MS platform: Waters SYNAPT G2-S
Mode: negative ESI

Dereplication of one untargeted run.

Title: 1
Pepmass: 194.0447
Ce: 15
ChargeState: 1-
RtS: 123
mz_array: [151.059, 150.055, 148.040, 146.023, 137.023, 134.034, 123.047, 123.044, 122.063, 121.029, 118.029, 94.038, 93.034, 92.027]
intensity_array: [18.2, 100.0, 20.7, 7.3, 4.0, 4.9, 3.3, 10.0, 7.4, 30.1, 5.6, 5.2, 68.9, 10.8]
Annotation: Ion formula C9H8NO4-; adduct and structure open. Class: Benzene and substituted derivatives. Confidence 1.00.
Peaks: m/z 150.055 C8H8NO2- loss of CO2; m/z 148.040 C8H6NO2- loss of CH2O2; m/z 137.023 C7H5O3- loss of C2H3NO; m/z 123.044 C7H7O2- loss of C2HNO2; m/z 121.029 C7H5O2- loss of C2H3NO2; m/z 118.029 C7H4NO- loss of C2H4O3; m/z 93.034 C6H5O-

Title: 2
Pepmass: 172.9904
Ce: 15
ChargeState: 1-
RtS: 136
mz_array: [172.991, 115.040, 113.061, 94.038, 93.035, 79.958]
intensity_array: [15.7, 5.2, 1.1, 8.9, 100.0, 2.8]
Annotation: Ion formula C6H5O4S-; adduct and structure open. Class: Organic sulfuric acids and derivatives. Confidence 1.00.
Peaks: m/z 172.991 precursor; m/z 93.035 C6H5O- loss of SO3

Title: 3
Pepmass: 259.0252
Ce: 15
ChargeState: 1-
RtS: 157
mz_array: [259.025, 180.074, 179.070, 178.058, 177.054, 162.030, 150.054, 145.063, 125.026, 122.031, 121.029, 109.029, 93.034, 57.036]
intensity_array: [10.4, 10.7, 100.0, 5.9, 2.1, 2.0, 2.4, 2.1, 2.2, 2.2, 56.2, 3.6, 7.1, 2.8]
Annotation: Ion C10H11O6S-, likely [M-H]- of C10H12O6S; structure open. Class: Organic sulfuric acids and derivatives. Confidence 0.97.
Peaks: m/z 179.070 C10H11O3- loss of SO3; m/z 121.029 C7H5O2-; m/z 93.034 C6H5O-
Chance of each structure for C10H12O6S [M-H]-: CC(=O)CCc1ccc(OS(=O)(=O)O)c(O)c1 (in silico): 0.06; CC(=O)CCc1ccc(O)c(OS(=O)(=O)O)c1 (in silico): 0.05; something else: 0.89

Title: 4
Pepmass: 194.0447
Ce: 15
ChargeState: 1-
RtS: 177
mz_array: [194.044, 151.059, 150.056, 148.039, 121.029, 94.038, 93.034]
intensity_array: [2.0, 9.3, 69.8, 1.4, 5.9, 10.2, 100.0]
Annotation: Ion formula C9H8NO4-; adduct and structure open. Class: Carboxylic acids and derivatives. Confidence 1.00.
Peaks: m/z 150.056 C8H8NO2- loss of CO2; m/z 121.029 C7H5O2- loss of C2H3NO2; m/z 93.034 C6H5O-

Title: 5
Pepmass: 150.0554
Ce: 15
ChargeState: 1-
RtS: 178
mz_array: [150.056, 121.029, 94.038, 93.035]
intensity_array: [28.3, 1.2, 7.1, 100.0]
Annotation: Ion formula C8H8NO2-; adduct and structure open. Confidence 1.00.
Peaks: m/z 150.056 precursor; m/z 93.035 C6H5O- loss of C2H3NO

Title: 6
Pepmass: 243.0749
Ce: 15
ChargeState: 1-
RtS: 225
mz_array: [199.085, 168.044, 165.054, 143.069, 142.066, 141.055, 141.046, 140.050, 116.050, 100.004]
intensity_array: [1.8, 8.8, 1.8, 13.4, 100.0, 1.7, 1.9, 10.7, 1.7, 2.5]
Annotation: Ion C13H11N2O3-, likely [M-H]- of C13H12N2O3; structure open. Confidence 0.97.
Peaks: m/z 142.066 C10H8N-; m/z 140.050 C10H6N-
Chance of each structure for C13H12N2O3 [M-H]-: Indolyl-3-acryloylglycine, O=C(O)CNC(=O)C=Cc1c[nH]c2ccccc12: 0.30; 2-[3-(1H-indol-2-yl)prop-2-enoylamino]acetic acid, O=C(O)CNC(=O)C=Cc1cc2ccccc2[nH]1: 0.28; something else: 0.42

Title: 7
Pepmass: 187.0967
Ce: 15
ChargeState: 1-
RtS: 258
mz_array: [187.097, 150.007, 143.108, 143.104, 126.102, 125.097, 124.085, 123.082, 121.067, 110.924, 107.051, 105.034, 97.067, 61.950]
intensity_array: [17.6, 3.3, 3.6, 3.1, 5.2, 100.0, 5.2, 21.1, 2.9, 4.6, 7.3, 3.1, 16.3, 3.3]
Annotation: Tentative: Azelaic acid (C9H16O4, [M-H]-), O=C(O)CCCCCCCC(=O)O, or a close isomer. Compound class: Lipids and lipid-like molecules / Fatty Acyls.
Peaks: m/z 187.097 precursor; m/z 143.108 C8H15O2- loss of CO2; m/z 125.097 C8H13O- loss of CH2O3; m/z 123.082 C8H11O- loss of CH2O2 + H2O; m/z 97.067 C6H9O- loss of C3H6O3

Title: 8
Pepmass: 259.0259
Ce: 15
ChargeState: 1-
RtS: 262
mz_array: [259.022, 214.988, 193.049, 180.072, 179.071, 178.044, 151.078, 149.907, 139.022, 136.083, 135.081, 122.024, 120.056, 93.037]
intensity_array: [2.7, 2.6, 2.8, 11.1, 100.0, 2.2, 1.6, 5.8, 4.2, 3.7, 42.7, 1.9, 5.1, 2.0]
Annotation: Ion C10H11O6S-, likely [M-H]- of C10H12O6S; structure open. Confidence 0.96.
Peaks: m/z 179.071 C10H11O3- loss of SO3; m/z 139.022 C7H7OS-; m/z 135.081 C9H11O-

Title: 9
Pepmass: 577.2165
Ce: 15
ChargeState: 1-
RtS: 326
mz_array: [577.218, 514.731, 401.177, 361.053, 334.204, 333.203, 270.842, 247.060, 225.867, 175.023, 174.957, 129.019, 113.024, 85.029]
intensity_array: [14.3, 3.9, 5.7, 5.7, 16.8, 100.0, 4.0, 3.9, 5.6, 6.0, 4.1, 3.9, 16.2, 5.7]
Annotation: Ion C32H34FN2O5S-; neutral C32H35FN2O5S, RDBE 16; structure open.
Peaks: m/z 577.218 precursor; m/z 85.029 C4H5O2-

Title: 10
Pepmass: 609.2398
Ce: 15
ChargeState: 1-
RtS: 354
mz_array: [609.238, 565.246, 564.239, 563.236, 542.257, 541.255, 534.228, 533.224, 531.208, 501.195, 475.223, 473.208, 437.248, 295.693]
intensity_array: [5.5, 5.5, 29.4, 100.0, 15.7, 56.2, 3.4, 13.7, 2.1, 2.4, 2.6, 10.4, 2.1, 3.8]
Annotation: Precursor ion composition C33H35F2N2O7-; no structure assigned.
Peaks: m/z 609.238 precursor; m/z 563.236 C32H33F2N2O5- loss of CH2O2; m/z 533.224 C31H31F2N2O4- loss of C2H4O3

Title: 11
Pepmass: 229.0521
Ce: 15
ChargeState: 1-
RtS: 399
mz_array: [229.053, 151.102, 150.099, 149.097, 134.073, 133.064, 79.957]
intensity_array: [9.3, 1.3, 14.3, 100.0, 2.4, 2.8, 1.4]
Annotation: Ion C10H13O4S-, likely [M-H]- of C10H14O4S; structure open. Class: Organic sulfuric acids and derivatives. Confidence 1.00.
Peaks: m/z 229.053 precursor; m/z 149.097 C10H13O- loss of SO3
Chance of each structure for C10H14O4S [M-H]-: (2-methyl-5-propan-2-ylphenyl) hydrogen sulfate, Cc1ccc(C(C)C)cc1OS(=O)(=O)O: 0.09; CC(C)(C)c1cccc(OS(=O)(=O)O)c1 (in silico): 0.05; thymol sulfate, Cc1ccc(C(C)C)c(OS(=O)(=O)O)c1: 0.04; (4-tert-butylphenyl) hydrogen sulfate, CC(C)(C)c1ccc(OS(=O)(=O)O)cc1 (in silico): 0.03; something else: 0.79
